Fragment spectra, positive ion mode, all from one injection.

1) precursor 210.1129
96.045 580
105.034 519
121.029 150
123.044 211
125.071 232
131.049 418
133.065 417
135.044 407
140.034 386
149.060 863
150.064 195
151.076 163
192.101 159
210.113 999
The ion is C11H16NO3+. It comes off at 1.3 min.
Peak formulas, by exact mass: m/z 96.045 C5H6NO+; m/z 105.034 C7H5O+; m/z 121.029 C7H5O2+; m/z 123.044 C7H7O2+; m/z 131.049 C9H7O+; m/z 133.065 C9H9O+; m/z 135.044 C8H7O2+; m/z 140.034 C6H6NO3+; m/z 149.060 C9H9O2+; m/z 151.076 C9H11O2+; m/z 192.101 C11H14NO2+; m/z 210.113 precursor

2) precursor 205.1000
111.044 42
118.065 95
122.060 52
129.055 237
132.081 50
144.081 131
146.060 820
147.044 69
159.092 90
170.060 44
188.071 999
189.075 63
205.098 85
Likely formula C11H12N2O2 ([M+H]+, ion C11H13N2O2+). It comes off at 1.1 min.
Peak formulas, by exact mass: m/z 111.044 C6H7O2+; m/z 118.065 C8H8N+; m/z 122.060 C7H8NO+; m/z 132.081 C9H10N+; m/z 144.081 C10H10N+; m/z 146.060 C9H8NO+; m/z 147.044 C9H7O2+; m/z 159.092 C10H11N2+; m/z 170.060 C11H8NO+; m/z 188.071 C11H10NO2+; m/z 205.098 precursor

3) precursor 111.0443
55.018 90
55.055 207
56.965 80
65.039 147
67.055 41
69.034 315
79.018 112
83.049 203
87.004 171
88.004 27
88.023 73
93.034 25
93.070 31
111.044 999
The ion is C6H7O2+. It comes off at 1.0 min.
Peak formulas, by exact mass: m/z 55.018 C3H3O+; m/z 55.055 C4H7+; m/z 65.039 C5H5+; m/z 67.055 C5H7+; m/z 69.034 C4H5O+; m/z 79.018 C5H3O+; m/z 83.049 C5H7O+; m/z 93.034 C6H5O+; m/z 111.044 precursor
Structure candidates, most likely first: 4-hydroxy-3-methoxycyclopent-2-en-1-one, COC1=CC(=O)CC1O as [M+H-H2O]+ (0.20); Hydroquinone, Oc1ccc(O)cc1 as [M+H]+ (0.07); not listed (0.73)

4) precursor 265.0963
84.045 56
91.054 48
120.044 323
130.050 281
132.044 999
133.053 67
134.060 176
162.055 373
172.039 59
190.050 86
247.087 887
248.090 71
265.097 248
Likely formula C16H12N2O2 ([M+H]+, ion C16H13N2O2+). It comes off at 1.1 min.
Peak formulas, by exact mass: m/z 84.045 C4H6NO+; m/z 91.054 C7H7+; m/z 120.044 C7H6NO+; m/z 132.044 C8H6NO+; m/z 134.060 C8H8NO+; m/z 162.055 C9H8NO2+; m/z 172.039 C10H6NO2+; m/z 247.087 C16H11N2O+; m/z 265.097 precursor
Structure candidates for C16H12N2O2 [M+H]+, most likely first: 2-(3-oxo-1,2-dihydroindol-2-yl)-1,2-dihydroindol-3-one, O=C1c2ccccc2NC1C1Nc2ccccc2C1=O (0.11); 1-(3-oxo-1,2-dihydroindol-2-yl)-2H-indol-3-one, O=C1CN(C2Nc3ccccc3C2=O)c2ccccc21 (0.03); not listed (0.86)

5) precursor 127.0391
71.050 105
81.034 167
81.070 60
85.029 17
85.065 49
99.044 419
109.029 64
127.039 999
The ion is C6H7O3+. It comes off at 1.0 min.
Peak formulas, by exact mass: m/z 71.050 C4H7O+; m/z 81.034 C5H5O+; m/z 85.029 C4H5O2+; m/z 99.044 C5H7O2+; m/z 109.029 C6H5O2+; m/z 127.039 precursor

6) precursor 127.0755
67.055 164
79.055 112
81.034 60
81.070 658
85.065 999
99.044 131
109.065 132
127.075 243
The ion is C7H11O2+. It comes off at 1.2 min.
Peak formulas, by exact mass: m/z 67.055 C5H7+; m/z 79.055 C6H7+; m/z 81.034 C5H5O+; m/z 81.070 C6H9+; m/z 85.065 C5H9O+; m/z 99.044 C5H7O2+; m/z 109.065 C7H9O+; m/z 127.075 precursor

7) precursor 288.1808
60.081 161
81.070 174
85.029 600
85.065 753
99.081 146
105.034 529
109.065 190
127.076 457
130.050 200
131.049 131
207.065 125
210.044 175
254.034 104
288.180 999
[M+H]+ of CAR 7:1;O, C14H25NO5 (rule-based lipid annotation). It comes off at 1.3 min.
Peak formulas, by exact mass: m/z 60.081 C3H10N+; m/z 81.070 C6H9+; m/z 85.029 C4H5O2+; m/z 85.065 C5H9O+; m/z 99.081 C6H11O+; m/z 105.034 C7H5O+; m/z 109.065 C7H9O+; m/z 127.076 C7H11O2+; m/z 130.050 C5H8NO3+; m/z 131.049 C9H7O+; m/z 288.180 precursor

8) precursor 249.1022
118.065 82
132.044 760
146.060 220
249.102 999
Likely formula C16H12N2O ([M+H]+, ion C16H13N2O+). It comes off at 1.1 min.
Peak formulas, by exact mass: m/z 118.065 C8H8N+; m/z 132.044 C8H6NO+; m/z 146.060 C9H8NO+; m/z 249.102 precursor
Structure candidates for C16H12N2O [M+H]+, most likely first: 2-(1H-indol-3-yl)-1,2-dihydroindol-3-one, O=C1c2ccccc2NC1c1c[nH]c2ccccc12 (0.33); 3-(1H-indol-3-yl)-1,3-dihydroindol-2-one, OC1=Nc2ccccc2C1c1c[nH]c2ccccc12 (in silico) (0.04); 2-(1H-indol-3-ylmethylideneamino)benzaldehyde, O=Cc1ccccc1N=Cc1c[nH]c2ccccc12 (0.04); not listed (0.59)

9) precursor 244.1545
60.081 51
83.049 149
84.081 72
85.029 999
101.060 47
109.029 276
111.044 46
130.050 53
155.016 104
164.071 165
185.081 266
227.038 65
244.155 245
Lipid: CAR 5:1 (C12H21NO4, [M+H]+). Double-bond position and branching are not determined. It comes off at 1.2 min.
Peak formulas, by exact mass: m/z 60.081 C3H10N+; m/z 83.049 C5H7O+; m/z 84.081 C5H10N+; m/z 85.029 C4H5O2+; m/z 101.060 C5H9O2+; m/z 109.029 C6H5O2+; m/z 111.044 C6H7O2+; m/z 130.050 C5H8NO3+; m/z 164.071 C9H10NO2+; m/z 185.081 C9H13O4+; m/z 244.155 precursor

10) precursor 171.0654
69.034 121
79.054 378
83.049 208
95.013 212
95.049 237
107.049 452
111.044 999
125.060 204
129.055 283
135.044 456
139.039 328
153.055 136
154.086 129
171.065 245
The ion is C8H11O4+. It comes off at 1.1 min.
Peak formulas, by exact mass: m/z 69.034 C4H5O+; m/z 79.054 C6H7+; m/z 83.049 C5H7O+; m/z 95.013 C5H3O2+; m/z 95.049 C6H7O+; m/z 107.049 C7H7O+; m/z 111.044 C6H7O2+; m/z 125.060 C7H9O2+; m/z 129.055 C6H9O3+; m/z 135.044 C8H7O2+; m/z 139.039 C7H7O3+; m/z 153.055 C8H9O3+; m/z 171.065 precursor

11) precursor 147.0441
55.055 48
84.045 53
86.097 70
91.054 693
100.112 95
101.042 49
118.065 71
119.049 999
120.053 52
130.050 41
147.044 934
The ion is C9H7O2+. It comes off at 1.1 min.
Peak formulas, by exact mass: m/z 91.054 C7H7+; m/z 119.049 C8H7O+; m/z 147.044 precursor

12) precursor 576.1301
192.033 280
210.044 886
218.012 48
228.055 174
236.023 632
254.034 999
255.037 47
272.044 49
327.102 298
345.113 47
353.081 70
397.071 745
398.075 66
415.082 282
No confident match or formula. It comes off at 1.3 min.

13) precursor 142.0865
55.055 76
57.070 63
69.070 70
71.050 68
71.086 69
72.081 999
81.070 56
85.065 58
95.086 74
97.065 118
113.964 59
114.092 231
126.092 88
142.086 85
The ion is C7H12NO2+. It comes off at 0.9 min.
Peak formulas, by exact mass: m/z 55.055 C4H7+; m/z 57.070 C4H9+; m/z 69.070 C5H9+; m/z 71.050 C4H7O+; m/z 71.086 C5H11+; m/z 72.081 C4H10N+; m/z 81.070 C6H9+; m/z 85.065 C5H9O+; m/z 97.065 C6H9O+; m/z 114.092 C6H12NO+; m/z 142.086 precursor

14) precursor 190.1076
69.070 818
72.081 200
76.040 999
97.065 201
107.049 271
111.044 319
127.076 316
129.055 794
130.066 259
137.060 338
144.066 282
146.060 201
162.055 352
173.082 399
The ion is C8H16NO4+. It comes off at 0.9 min.
Peak formulas, by exact mass: m/z 69.070 C5H9+; m/z 72.081 C4H10N+; m/z 76.040 C2H6NO2+; m/z 97.065 C6H9O+; m/z 107.049 C7H7O+; m/z 111.044 C6H7O2+; m/z 127.076 C7H11O2+; m/z 129.055 C6H9O3+; m/z 137.060 C8H9O2+; m/z 144.066 C6H10NO3+; m/z 173.082 C8H13O4+

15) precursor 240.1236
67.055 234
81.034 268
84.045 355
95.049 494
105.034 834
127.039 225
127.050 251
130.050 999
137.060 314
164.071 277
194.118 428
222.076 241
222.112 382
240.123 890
Likely formula C12H17NO4 ([M+H]+, ion C12H18NO4+). It comes off at 1.3 min.
Peak formulas, by exact mass: m/z 67.055 C5H7+; m/z 81.034 C5H5O+; m/z 84.045 C4H6NO+; m/z 95.049 C6H7O+; m/z 105.034 C7H5O+; m/z 127.039 C6H7O3+; m/z 130.050 C5H8NO3+; m/z 137.060 C8H9O2+; m/z 164.071 C9H10NO2+; m/z 194.118 C11H16NO2+; m/z 222.112 C12H16NO3+; m/z 240.123 precursor

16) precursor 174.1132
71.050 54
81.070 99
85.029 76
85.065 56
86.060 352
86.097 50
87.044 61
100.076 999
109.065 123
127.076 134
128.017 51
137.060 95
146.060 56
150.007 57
Likely formula C8H15NO3 ([M+H]+, ion C8H16NO3+). It comes off at 1.0 min.
Peak formulas, by exact mass: m/z 71.050 C4H7O+; m/z 81.070 C6H9+; m/z 85.029 C4H5O2+; m/z 85.065 C5H9O+; m/z 86.060 C4H8NO+; m/z 86.097 C5H12N+; m/z 87.044 C4H7O2+; m/z 100.076 C5H10NO+; m/z 109.065 C7H9O+; m/z 127.076 C7H11O2+

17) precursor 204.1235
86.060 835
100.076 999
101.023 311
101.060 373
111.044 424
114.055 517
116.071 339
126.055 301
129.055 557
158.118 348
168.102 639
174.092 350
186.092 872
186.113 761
The ion is C9H18NO4+. It comes off at 0.8 min.
Peak formulas, by exact mass: m/z 86.060 C4H8NO+; m/z 100.076 C5H10NO+; m/z 101.023 C4H5O3+; m/z 101.060 C5H9O2+; m/z 111.044 C6H7O2+; m/z 114.055 C5H8NO2+; m/z 116.071 C5H10NO2+; m/z 126.055 C6H8NO2+; m/z 129.055 C6H9O3+; m/z 158.118 C8H16NO2+; m/z 168.102 C9H14NO2+; m/z 186.113 C9H16NO3+

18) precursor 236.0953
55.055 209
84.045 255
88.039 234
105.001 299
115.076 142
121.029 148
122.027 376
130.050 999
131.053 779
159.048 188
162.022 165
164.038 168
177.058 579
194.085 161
Likely formula C9H17NO4S ([M+H]+, ion C9H18NO4S+). It comes off at 1.0 min.
Peak formulas, by exact mass: m/z 55.055 C4H7+; m/z 84.045 C4H6NO+; m/z 88.039 C3H6NO2+; m/z 105.001 C3H5O2S+; m/z 115.076 C6H11O2+; m/z 121.029 C7H5O2+; m/z 122.027 C3H8NO2S+; m/z 130.050 C5H8NO3+; m/z 131.053 C6H11OS+; m/z 159.048 C7H11O2S+; m/z 162.022 C5H8NO3S+; m/z 164.038 C5H10NO3S+; m/z 177.058 C7H13O3S+; m/z 194.085 C7H16NO3S+
Structure candidates for C9H17NO4S [M+H]+, most likely first: 2-acetamido-3-(4-hydroxybutan-2-ylsulfanyl)propanoic acid, CC(=O)NC(CSC(C)CCO)C(=O)O (0.12); CC(=O)NC(CSCC(C)CO)C(=O)O (0.05); not listed (0.83)

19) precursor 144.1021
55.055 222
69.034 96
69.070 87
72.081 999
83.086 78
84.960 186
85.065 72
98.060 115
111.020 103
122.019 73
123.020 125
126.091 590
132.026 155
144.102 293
The ion is C7H14NO2+. It comes off at 1.2 min.
Peak formulas, by exact mass: m/z 55.055 C4H7+; m/z 69.034 C4H5O+; m/z 69.070 C5H9+; m/z 72.081 C4H10N+; m/z 83.086 C6H11+; m/z 85.065 C5H9O+; m/z 98.060 C5H8NO+; m/z 126.091 C7H12NO+; m/z 144.102 precursor

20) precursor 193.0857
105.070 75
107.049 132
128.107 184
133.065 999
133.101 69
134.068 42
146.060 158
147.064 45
The ion is C11H13O3+. It comes off at 1.3 min.
Peak formulas, by exact mass: m/z 105.070 C8H9+; m/z 107.049 C7H7O+; m/z 133.065 C9H9O+

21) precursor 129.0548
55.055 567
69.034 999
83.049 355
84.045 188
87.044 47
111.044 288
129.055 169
The ion is C6H9O3+. It comes off at 1.2 min.
Peak formulas, by exact mass: m/z 55.055 C4H7+; m/z 69.034 C4H5O+; m/z 83.049 C5H7O+; m/z 87.044 C4H7O2+; m/z 111.044 C6H7O2+; m/z 129.055 precursor

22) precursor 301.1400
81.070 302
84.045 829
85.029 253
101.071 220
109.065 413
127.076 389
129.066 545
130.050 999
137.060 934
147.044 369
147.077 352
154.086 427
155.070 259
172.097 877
Likely formula C13H20N2O6 ([M+H]+, ion C13H21N2O6+). It comes off at 1.2 min.
Peak formulas, by exact mass: m/z 81.070 C6H9+; m/z 84.045 C4H6NO+; m/z 85.029 C4H5O2+; m/z 101.071 C4H9N2O+; m/z 109.065 C7H9O+; m/z 127.076 C7H11O2+; m/z 129.066 C5H9N2O2+; m/z 130.050 C5H8NO3+; m/z 137.060 C8H9O2+; m/z 147.044 C9H7O2+; m/z 147.077 C5H11N2O3+; m/z 154.086 C8H12NO2+; m/z 155.070 C8H11O3+; m/z 172.097 C8H14NO3+

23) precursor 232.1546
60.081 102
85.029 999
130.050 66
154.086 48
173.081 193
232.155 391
The ion is C11H22NO4+. It comes off at 1.1 min.
Peak formulas, by exact mass: m/z 60.081 C3H10N+; m/z 85.029 C4H5O2+; m/z 130.050 C5H8NO3+; m/z 154.086 C8H12NO2+; m/z 173.081 C8H13O4+; m/z 232.155 precursor

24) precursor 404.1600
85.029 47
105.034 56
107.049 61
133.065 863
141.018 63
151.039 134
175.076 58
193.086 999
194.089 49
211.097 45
Not annotated. It comes off at 1.3 min.

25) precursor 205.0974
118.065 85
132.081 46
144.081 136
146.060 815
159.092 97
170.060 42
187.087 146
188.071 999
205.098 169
Neutral formula C11H12N2O2 ([M+H]+); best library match Tryptophan, SMILES NC(Cc1c[nH]c2ccccc12)C(=O)O. Alternative with the same formula: O=C(O)CNCc1c[nH]c2ccccc12. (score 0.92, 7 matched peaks). It comes off at 1.3 min.
Peak formulas, by exact mass: m/z 118.065 C8H8N+; m/z 132.081 C9H10N+; m/z 144.081 C10H10N+; m/z 146.060 C9H8NO+; m/z 159.092 C10H11N2+; m/z 170.060 C11H8NO+; m/z 188.071 C11H10NO2+; m/z 205.098 precursor

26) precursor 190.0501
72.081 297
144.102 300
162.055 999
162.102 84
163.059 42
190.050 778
Likely formula C10H7NO3 ([M+H]+, ion C10H8NO3+). It comes off at 1.3 min.
Peak formulas, by exact mass: m/z 162.055 C9H8NO2+; m/z 190.050 precursor
Structure candidates for C10H7NO3 [M+H]+, most likely first: Kynurenic acid, O=C(O)c1cc(=O)c2ccccc2[nH]1 (0.30); 8-hydroxy-2-quinolinecarboxylic acid, O=C(O)c1ccc2cccc(O)c2n1 (0.05); not listed (0.65)

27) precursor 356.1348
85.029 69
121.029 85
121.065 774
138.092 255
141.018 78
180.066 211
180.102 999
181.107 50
Likely formula C16H21NO8 ([M+H]+, ion C16H22NO8+). It comes off at 0.8 min.
Peak formulas, by exact mass: m/z 85.029 C4H5O2+; m/z 121.029 C7H5O2+; m/z 121.065 C8H9O+; m/z 138.092 C8H12NO+; m/z 141.018 C6H5O4+; m/z 180.066 C9H10NO3+; m/z 180.102 C10H14NO2+
Structure candidates for C16H21NO8 [M+H]+, most likely first: CC(=O)NCCc1ccc(OC2OC(C(=O)O)C(O)C(O)C2O)cc1 (in silico) (0.21); not listed (0.79)

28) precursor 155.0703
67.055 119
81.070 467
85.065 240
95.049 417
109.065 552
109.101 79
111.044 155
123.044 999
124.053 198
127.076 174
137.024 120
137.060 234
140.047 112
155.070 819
The ion is C8H11O3+. May be an in-source fragment of scan 22. It comes off at 1.2 min.
Peak formulas, by exact mass: m/z 67.055 C5H7+; m/z 81.070 C6H9+; m/z 85.065 C5H9O+; m/z 95.049 C6H7O+; m/z 109.065 C7H9O+; m/z 111.044 C6H7O2+; m/z 123.044 C7H7O2+; m/z 124.053 C7H8O2+•; m/z 127.076 C7H11O2+; m/z 137.060 C8H9O2+; m/z 140.047 C7H8O3+•; m/z 155.070 precursor

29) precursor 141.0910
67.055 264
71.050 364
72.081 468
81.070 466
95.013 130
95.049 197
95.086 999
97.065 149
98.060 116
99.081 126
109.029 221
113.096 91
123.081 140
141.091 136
The ion is C8H13O2+. It comes off at 1.2 min.
Peak formulas, by exact mass: m/z 67.055 C5H7+; m/z 71.050 C4H7O+; m/z 81.070 C6H9+; m/z 95.049 C6H7O+; m/z 95.086 C7H11+; m/z 97.065 C6H9O+; m/z 99.081 C6H11O+; m/z 113.096 C7H13O+; m/z 123.081 C8H11O+; m/z 141.091 precursor

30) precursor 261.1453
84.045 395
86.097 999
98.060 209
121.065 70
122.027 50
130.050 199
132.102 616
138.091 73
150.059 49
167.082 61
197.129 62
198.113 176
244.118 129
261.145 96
Formula C11H20N2O5, ion [M+H]+. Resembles gamma-Glutamylleucine (CC(C)CC(NC(=O)CCC(N)C(=O)O)C(=O)O) but not peak for peak; possibly an isomer. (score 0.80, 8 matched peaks). It comes off at 1.1 min.
Peak formulas, by exact mass: m/z 84.045 C4H6NO+; m/z 86.097 C5H12N+; m/z 130.050 C5H8NO3+; m/z 132.102 C6H14NO2+; m/z 198.113 C10H16NO3+; m/z 244.118 C11H18NO5+; m/z 261.145 precursor

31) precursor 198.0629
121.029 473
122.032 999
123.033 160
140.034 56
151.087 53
No confident match or formula. It comes off at 1.1 min.

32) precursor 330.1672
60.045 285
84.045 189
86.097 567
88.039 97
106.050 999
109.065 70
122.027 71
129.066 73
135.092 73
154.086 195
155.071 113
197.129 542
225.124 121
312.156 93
The ion is C14H24N3O6+. It comes off at 1.2 min.
Peak formulas, by exact mass: m/z 60.045 C2H6NO+; m/z 84.045 C4H6NO+; m/z 86.097 C5H12N+; m/z 88.039 C3H6NO2+; m/z 106.050 C3H8NO3+; m/z 109.065 C7H9O+; m/z 129.066 C5H9N2O2+; m/z 135.092 C8H11N2+; m/z 154.086 C8H12NO2+; m/z 155.071 C8H11O3+; m/z 197.129 C10H17N2O2+; m/z 225.124 C11H17N2O3+; m/z 312.156 C14H22N3O5+
Structure candidates, most likely first: Glu-Leu-Ser, CC(C)CC(NC(=O)C(N)CCC(=O)O)C(=O)NC(CO)C(=O)O as [M+H-H2O]+ (0.12); CC(C)CC(NC(=O)C1CCC(=O)N1)C(=O)NC(CO)C(=O)O as [M+H]+ (in silico) (0.07); Glu-Ile-Ser, CCC(C)C(NC(=O)C(N)CCC(=O)O)C(=O)NC(CO)C(=O)O as [M+H-H2O]+ (0.04); not listed (0.77)

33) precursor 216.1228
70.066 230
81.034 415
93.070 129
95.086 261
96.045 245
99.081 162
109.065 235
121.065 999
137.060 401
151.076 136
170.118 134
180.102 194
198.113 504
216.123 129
The ion is C10H18NO4+. It comes off at 1.3 min.
Peak formulas, by exact mass: m/z 70.066 C4H8N+; m/z 81.034 C5H5O+; m/z 93.070 C7H9+; m/z 95.086 C7H11+; m/z 96.045 C5H6NO+; m/z 99.081 C6H11O+; m/z 109.065 C7H9O+; m/z 121.065 C8H9O+; m/z 137.060 C8H9O2+; m/z 151.076 C9H11O2+; m/z 170.118 C9H16NO2+; m/z 180.102 C10H14NO2+; m/z 198.113 C10H16NO3+; m/z 216.123 precursor

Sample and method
Organism: Homo sapiens
MS platform: Q Exactive
Extract: methanol
Material: urine
Method: C18 positive ESI, Q Exactive
Clinical group: healthy
Project: Amerindians UrbanizationGradient
